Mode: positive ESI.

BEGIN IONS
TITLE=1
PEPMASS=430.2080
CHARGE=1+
381.1544 100 C19H25O8+ (CH7NO lost)
321.1331 74 C17H21O6+
349.1281 70 C18H21O7+ (C2H11NO2 lost)
303.1227 70 C17H19O5+
289.1071 62
353.1598 54 C18H25O7+ (C2H7NO2 lost)
261.1123 54
275.1278 50
243.1017 49
335.1486 48 C18H23O6+ (C2H9NO3 lost)
END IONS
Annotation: Likely formula C20H28O9 ([M+NH4]+, ion C20H32NO9+). Estimated probability 0.93. RT = 8.4 min

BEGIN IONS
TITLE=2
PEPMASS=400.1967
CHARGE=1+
351.1437 100 C18H23O7+ (CH7NO lost)
291.1229 82 C16H19O5+
319.1176 62 C17H19O6+ (C2H11NO2 lost)
245.1175 61
231.1019 60
273.1123 60 C16H17O4+
323.1490 57 C17H23O6+ (C2H7NO2 lost)
305.1385 56 C17H21O5+ (C2H9NO3 lost)
259.0966 47
333.1329 41 C18H21O6+ (CH9NO2 lost)
END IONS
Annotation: Likely formula C19H26O8 ([M+NH4]+, ion C19H30NO8+). Estimated probability 0.97. RT = 8.4 min

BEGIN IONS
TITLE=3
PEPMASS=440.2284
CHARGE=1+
391.1767 100 C21H27O7+ (CH7NO lost)
345.1711 74 C20H25O5+ (C2H9NO3 lost)
373.1663 73
313.1447 72 C19H21O4+
331.1554 61
285.1494 58
405.1917 54 C22H29O7+ (H2O + NH3 lost)
271.1338 45
359.1500 43 C20H23O6+ (C2H11NO2 lost)
423.2068 43
END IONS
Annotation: Likely formula C22H30O8 ([M+NH4]+, ion C22H34NO8+). Estimated probability 0.97. RT = 8.4 min

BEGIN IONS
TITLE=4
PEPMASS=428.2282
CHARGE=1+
379.1757 100 C20H27O7+ (CH7NO lost)
301.1438 83 C18H21O4+
361.1650 77 C20H25O6+ (CH9NO2 lost)
319.1544 67 C18H23O5+
333.1700 66 C19H25O5+ (C2H9NO3 lost)
347.1492 58 C19H23O6+ (C2H11NO2 lost)
329.1387 52 C19H21O5+ (C2H13NO3 lost)
259.1333 50
273.1487 48
241.1231 46
END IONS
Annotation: Likely formula C21H30O8 ([M+NH4]+, ion C21H34NO8+). Estimated probability 1.00. RT = 8.5 min

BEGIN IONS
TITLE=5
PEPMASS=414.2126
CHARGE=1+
365.1599 100 C19H25O7+ (CH7NO lost)
287.1280 75 C17H19O4+
319.1544 70 C18H23O5+ (C2H9NO3 lost)
305.1387 66 C17H21O5+
259.1332 61
347.1489 57 C19H23O6+ (CH9NO2 lost)
333.1335 55 C18H21O6+ (C2H11NO2 lost)
245.1175 48
227.1074 42 C15H15O2+
273.1125 41
END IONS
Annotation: Likely formula C20H28O8 ([M+NH4]+, ion C20H32NO8+). Estimated probability 0.99. RT = 8.5 min

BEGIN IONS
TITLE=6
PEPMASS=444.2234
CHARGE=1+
395.1702 100 C20H27O8+ (CH7NO lost)
335.1491 78 C18H23O6+
317.1383 76 C18H21O5+
363.1440 69 C19H23O7+ (C2H11NO2 lost)
377.1587 62
303.1229 60
275.1279 60
257.1173 56
345.1330 56 C19H21O6+ (C2H13NO3 lost)
349.1646 56 C19H25O6+ (C2H9NO3 lost)
END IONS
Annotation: Likely formula C21H30O9 ([M+NH4]+, ion C21H34NO9+). Estimated probability 0.97. RT = 8.5 min

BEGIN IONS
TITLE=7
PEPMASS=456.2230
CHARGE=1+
407.1700 100 C21H27O8+ (CH7NO lost)
329.1386 70 C19H21O5+
361.1647 64 C20H25O6+ (C2H9NO3 lost)
347.1490 63 C19H23O6+
375.1438 55 C20H23O7+ (C2H11NO2 lost)
389.1591 53 C21H25O7+ (CH9NO2 lost)
269.1176 52
301.1440 50
379.1755 48 C20H27O7+ (C2H7NO2 lost)
287.1280 48
END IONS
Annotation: Likely formula C22H30O9 ([M+NH4]+, ion C22H34NO9+). Estimated probability 0.99. RT = 8.5 min

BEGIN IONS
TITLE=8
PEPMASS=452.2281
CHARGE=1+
403.1755 100 C22H27O7+ (CH7NO lost)
357.1697 66 C21H25O5+ (C2H9NO3 lost)
385.1646 65 C22H25O6+ (CH9NO2 lost)
417.1880 57
343.1546 53 C20H23O5+
435.2041 52
297.1488 51
325.1437 45 C20H21O4+
375.1807 44 C21H27O6+ (C2H7NO2 lost)
329.1753 38 C20H25O4+
END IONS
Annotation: Likely formula C23H30O8 ([M+NH4]+, ion C23H34NO8+). Class: Prenol lipids. Estimated probability 0.97. RT = 8.5 min

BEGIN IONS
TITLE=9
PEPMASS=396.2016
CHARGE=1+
347.1487 100 C19H23O6+ (CH7NO lost)
379.1748 87 C20H27O7+ (NH3 lost)
301.1436 83 C18H21O4+ (C2H9NO3 lost)
319.1541 74 C18H23O5+ (C2H7NO2 lost)
329.1382 63 C19H21O5+ (CH9NO2 lost)
287.1277 60 C17H19O4+
347.1860 58
305.1749 52 C18H25O4+ (C2H5NO3 lost)
361.1638 51
361.2018 49
END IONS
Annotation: Likely formula C20H26O7 ([M+NH4]+, ion C20H30NO7+). Estimated probability 0.97. RT = 8.5 min

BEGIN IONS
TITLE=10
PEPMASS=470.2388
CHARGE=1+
155.1068 100 C9H15O2+
117.0547 84 C5H9O3+
343.1550 31 C20H23O5+
421.1865 29 C22H29O8+ (CH7NO lost)
403.1763 27 C22H27O7+ (CH9NO2 lost)
375.1811 25 C21H27O6+ (C2H9NO3 lost)
361.1655 24 C20H25O6+
389.1607 21 C21H25O7+ (C2H11NO2 lost)
283.1331 20
329.1388 20
END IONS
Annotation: Likely formula C23H32O9 ([M+NH4]+, ion C23H36NO9+). Estimated probability 0.97. RT = 8.5 min

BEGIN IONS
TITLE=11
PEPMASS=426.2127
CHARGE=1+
155.1069 100 C9H15O2+
117.0548 76 C5H9O3+
377.1590 32 C20H25O7+ (CH7NO lost)
171.1383 24 C10H19O2+
331.1542 23 C19H23O5+ (C2H9NO3 lost)
139.1119 23 C9H15O+
317.1387 22 C18H21O5+
299.1282 22 C18H19O4+
349.1652 19 C19H25O6+ (C2H7NO2 lost)
271.1332 18
END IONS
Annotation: Likely formula C21H28O8 ([M+NH4]+, ion C21H32NO8+). Estimated probability 0.96. RT = 8.6 min

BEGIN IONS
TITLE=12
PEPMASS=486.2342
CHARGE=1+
437.1822 100 C22H29O9+ (CH7NO lost)
377.1597 86 C20H25O7+
359.1491 83 C20H23O6+
345.1335 69
405.1534 68
419.1664 66
299.1280 65
327.1230 63
317.1385 56
285.1124 53
END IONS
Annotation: Likely formula C23H32O10 ([M+NH4]+, ion C23H36NO10+). Estimated probability 0.96. RT = 8.6 min

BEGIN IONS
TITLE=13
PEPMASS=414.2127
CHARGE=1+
365.1598 100 C19H25O7+ (CH7NO lost)
287.1279 74 C17H19O4+
319.1543 68 C18H23O5+ (C2H9NO3 lost)
305.1387 67 C17H21O5+
259.1332 60
333.1334 55 C18H21O6+ (C2H11NO2 lost)
347.1489 54 C19H23O6+ (CH9NO2 lost)
245.1174 53
227.1073 50 C15H15O2+
273.1122 47
END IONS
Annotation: Likely formula C20H28O8 ([M+NH4]+, ion C20H32NO8+). Estimated probability 0.99. RT = 8.6 min

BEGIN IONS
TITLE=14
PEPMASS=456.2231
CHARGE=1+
407.1699 100 C21H27O8+ (CH7NO lost)
347.1493 92 C19H23O6+
375.1438 76 C20H23O7+ (C2H11NO2 lost)
329.1385 76 C19H21O5+
389.1588 66 C21H25O7+ (CH9NO2 lost)
361.1649 65 C20H25O6+ (C2H9NO3 lost)
301.1438 58
287.1280 57
379.1751 54 C20H27O7+ (C2H7NO2 lost)
315.1227 53
END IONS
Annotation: Likely formula C22H30O9 ([M+NH4]+, ion C22H34NO9+). Estimated probability 0.99. RT = 8.6 min

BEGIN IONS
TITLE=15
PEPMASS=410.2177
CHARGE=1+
361.1650 100 C20H25O6+ (CH7NO lost)
315.1592 93 C19H23O4+ (C2H9NO3 lost)
343.1542 68 C20H23O5+ (CH9NO2 lost)
375.1803 66 C21H27O6+ (H2O + NH3 lost)
301.1437 62 C18H21O4+
393.1912 62 C21H29O7+ (NH3 lost)
333.1700 62 C19H25O5+ (C2H7NO2 lost)
283.1330 56 C18H19O3+
255.1381 55
361.1270 42
END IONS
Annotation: Likely formula C21H28O7 ([M+NH4]+, ion C21H32NO7+). Estimated probability 0.97. RT = 8.6 min

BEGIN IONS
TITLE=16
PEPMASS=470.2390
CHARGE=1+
421.1865 100 C22H29O8+ (CH7NO lost)
343.1544 89 C20H23O5+
403.1750 84 C22H27O7+ (CH9NO2 lost)
375.1807 76 C21H27O6+ (C2H9NO3 lost)
361.1653 73 C20H25O6+
389.1601 68 C21H25O7+ (C2H11NO2 lost)
283.1331 65
301.1438 65
329.1387 59
371.1493 57 C21H23O6+ (C2H13NO3 lost)
END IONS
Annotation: Likely formula C23H32O9 ([M+NH4]+, ion C23H36NO9+). Estimated probability 0.99. RT = 8.6 min

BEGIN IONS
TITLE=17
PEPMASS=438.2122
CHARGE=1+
389.1595 100 C21H25O7+ (CH7NO lost)
343.1542 73 C20H23O5+ (C2H9NO3 lost)
329.1387 62 C19H21O5+
361.1649 58 C20H25O6+ (C2H7NO2 lost)
283.1334 57
311.1279 52 C19H19O4+
371.1487 51 C21H23O6+ (CH9NO2 lost)
421.1803 49
371.1866 44
301.1439 44 C18H21O4+
END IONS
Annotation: Likely formula C22H28O8 ([M+NH4]+, ion C22H32NO8+). Estimated probability 0.99. RT = 8.6 min

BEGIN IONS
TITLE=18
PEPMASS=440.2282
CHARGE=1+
391.1756 100 C21H27O7+ (CH7NO lost)
345.1699 77 C20H25O5+ (C2H9NO3 lost)
313.1438 67 C19H21O4+
373.1645 65 C21H25O6+ (CH9NO2 lost)
331.1542 59 C19H23O5+
285.1487 55
359.1491 51 C20H23O6+ (C2H11NO2 lost)
405.1895 50
271.1329 43
299.1280 41
END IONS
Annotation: Likely formula C22H30O8 ([M+NH4]+, ion C22H34NO8+). Estimated probability 0.98. RT = 8.7 min

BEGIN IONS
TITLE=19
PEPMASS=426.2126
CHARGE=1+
377.1594 100 C20H25O7+ (CH7NO lost)
331.1540 69 C19H23O5+ (C2H9NO3 lost)
317.1386 67 C18H21O5+
299.1280 60 C18H19O4+
359.1487 54 C20H23O6+ (CH9NO2 lost)
349.1648 53 C19H25O6+ (C2H7NO2 lost)
271.1330 52
345.1331 49 C19H21O6+ (C2H11NO2 lost)
257.1173 45
409.1843 40
END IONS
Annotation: Likely formula C21H28O8 ([M+NH4]+, ion C21H32NO8+). Estimated probability 0.99. RT = 8.7 min

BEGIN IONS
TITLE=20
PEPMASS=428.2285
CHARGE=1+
181.1224 100 C11H17O2+
379.1755 33 C20H27O7+ (CH7NO lost)
301.1439 31 C18H21O4+
361.1648 26 C20H25O6+ (CH9NO2 lost)
163.1119 24 C11H15O+
319.1545 24 C18H23O5+
333.1701 22 C19H25O5+ (C2H9NO3 lost)
347.1491 21 C19H23O6+ (C2H11NO2 lost)
273.1487 20
259.1332 18
END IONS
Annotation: Likely formula C21H30O8 ([M+NH4]+, ion C21H34NO8+). Estimated probability 0.98. RT = 8.7 min

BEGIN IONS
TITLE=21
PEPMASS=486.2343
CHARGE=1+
437.1805 100 C22H29O9+ (CH7NO lost)
377.1596 72 C20H25O7+
359.1493 70 C20H23O6+
405.1523 64
299.1280 62
345.1334 62
317.1389 53
327.1230 53
331.1541 51
419.1648 51
END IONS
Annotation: Likely formula C23H32O10 ([M+NH4]+, ion C23H36NO10+). Estimated probability 0.96. RT = 8.7 min

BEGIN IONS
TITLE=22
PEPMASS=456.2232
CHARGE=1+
407.1694 100 C21H27O8+ (CH7NO lost)
347.1493 74 C19H23O6+
329.1384 71 C19H21O5+
389.1587 61 C21H25O7+ (CH9NO2 lost)
375.1439 59 C20H23O7+ (C2H11NO2 lost)
379.1751 58 C20H27O7+ (C2H7NO2 lost)
361.1649 57 C20H25O6+ (C2H9NO3 lost)
301.1438 56
287.1280 54
269.1174 51
END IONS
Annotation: Likely formula C22H30O9 ([M+NH4]+, ion C22H34NO9+). Estimated probability 0.96. RT = 8.7 min

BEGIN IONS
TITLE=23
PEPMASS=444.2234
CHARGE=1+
395.1710 100 C20H27O8+ (CH7NO lost)
363.1437 87 C19H23O7+ (C2H11NO2 lost)
335.1495 80 C18H23O6+
303.1232 73
317.1390 72 C18H21O5+
349.1650 55 C19H25O6+ (C2H9NO3 lost)
257.1175 54
275.1281 54
285.1126 52
243.1020 51 C15H15O3+
END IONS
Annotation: Likely formula C21H30O9 ([M+NH4]+, ion C21H34NO9+). Estimated probability 0.96. RT = 8.7 min

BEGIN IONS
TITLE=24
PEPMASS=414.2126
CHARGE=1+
181.1225 100 C11H17O2+
365.1596 84 C19H25O7+ (CH7NO lost)
305.1386 63 C17H21O5+
287.1280 56 C17H19O4+
259.1332 52
333.1334 50 C18H21O6+ (C2H11NO2 lost)
319.1541 50 C18H23O5+ (C2H9NO3 lost)
347.1487 45 C19H23O6+ (CH9NO2 lost)
337.1648 44 C18H25O6+ (C2H7NO2 lost)
245.1175 41
END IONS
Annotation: Likely formula C20H28O8 ([M+NH4]+, ion C20H32NO8+). Estimated probability 0.99. RT = 8.7 min

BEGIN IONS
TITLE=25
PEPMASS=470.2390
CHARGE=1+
421.1862 100 C22H29O8+ (CH7NO lost)
343.1546 78 C20H23O5+
361.1653 70 C20H25O6+
403.1748 70 C22H27O7+ (CH9NO2 lost)
283.1331 66
375.1803 65 C21H27O6+ (C2H9NO3 lost)
389.1601 64 C21H25O7+ (C2H11NO2 lost)
329.1387 54
315.1593 54
311.1280 52
END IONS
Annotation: Likely formula C23H32O9 ([M+NH4]+, ion C23H36NO9+). Estimated probability 0.98. RT = 8.7 min

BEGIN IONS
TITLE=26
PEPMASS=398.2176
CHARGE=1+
349.1651 100 C19H25O6+ (CH7NO lost)
303.1592 56 C18H23O4+ (C2H9NO3 lost)
289.1436 55 C17H21O4+
317.1387 55 C18H21O5+ (C2H11NO2 lost)
331.1542 49 C19H23O5+ (CH9NO2 lost)
271.1329 44 C17H19O3+
226.1593 39
321.1702 39 C18H25O5+ (C2H7NO2 lost)
229.1226 37
363.1801 37 C20H27O6+ (H2O + NH3 lost)
END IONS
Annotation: Likely formula C20H28O7 ([M+NH4]+, ion C20H32NO7+). Estimated probability 0.95. RT = 8.7 min

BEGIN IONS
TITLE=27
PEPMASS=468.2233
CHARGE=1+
419.1698 100 C22H27O8+ (CH7NO lost)
341.1384 79 C20H21O5+
359.1489 78 C20H23O6+
401.1583 67
373.1644 67 C21H25O6+ (C2H9NO3 lost)
313.1437 64
401.1977 61
299.1281 60
387.1438 55 C21H23O7+ (C2H11NO2 lost)
391.1753 55 C21H27O7+ (C2H7NO2 lost)
END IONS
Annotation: Likely formula C23H30O9 ([M+NH4]+, ion C23H34NO9+). Estimated probability 0.97. RT = 8.7 min

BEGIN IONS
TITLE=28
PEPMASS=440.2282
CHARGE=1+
391.1755 100 C21H27O7+ (CH7NO lost)
373.1650 72 C21H25O6+ (CH9NO2 lost)
345.1700 72 C20H25O5+ (C2H9NO3 lost)
313.1439 70 C19H21O4+
331.1543 66 C19H23O5+
157.1225 60 C9H17O2+
125.0962 54 C8H13O+
285.1487 53
271.1331 52
359.1491 49 C20H23O6+ (C2H11NO2 lost)
END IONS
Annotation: Likely formula C22H30O8 ([M+NH4]+, ion C22H34NO8+). Estimated probability 0.96. RT = 8.8 min

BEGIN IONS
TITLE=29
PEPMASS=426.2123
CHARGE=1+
104.1071 100
377.1601 58 C20H25O7+ (CH7NO lost)
317.1393 41 C18H21O5+
299.1288 38 C18H19O4+
331.1547 36 C19H23O5+ (C2H9NO3 lost)
271.1336 35
349.1657 33 C19H25O6+ (C2H7NO2 lost)
359.1492 28 C20H23O6+ (CH9NO2 lost)
257.1178 28
345.1341 26 C19H21O6+ (C2H11NO2 lost)
END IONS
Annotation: Composition C21H32NO8+; not identified further. Estimated probability 0.97. RT = 8.8 min

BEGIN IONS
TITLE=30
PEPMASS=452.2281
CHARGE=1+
403.1756 100 C22H27O7+ (CH7NO lost)
357.1696 74 C21H25O5+ (C2H9NO3 lost)
325.1436 66 C20H21O4+
343.1541 65 C20H23O5+
297.1487 59
385.1642 58 C22H25O6+ (CH9NO2 lost)
417.1854 52
375.1824 51
435.2011 46 C23H31O8+ (NH3 lost)
315.1591 44 C19H23O4+
END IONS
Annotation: Likely formula C23H30O8 ([M+NH4]+, ion C23H34NO8+). Estimated probability 0.96. RT = 8.8 min

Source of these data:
Source given for the study: Ocean Environmental Samples
Acquired on: Q Exactive
Method: Q Exactive
Dataset: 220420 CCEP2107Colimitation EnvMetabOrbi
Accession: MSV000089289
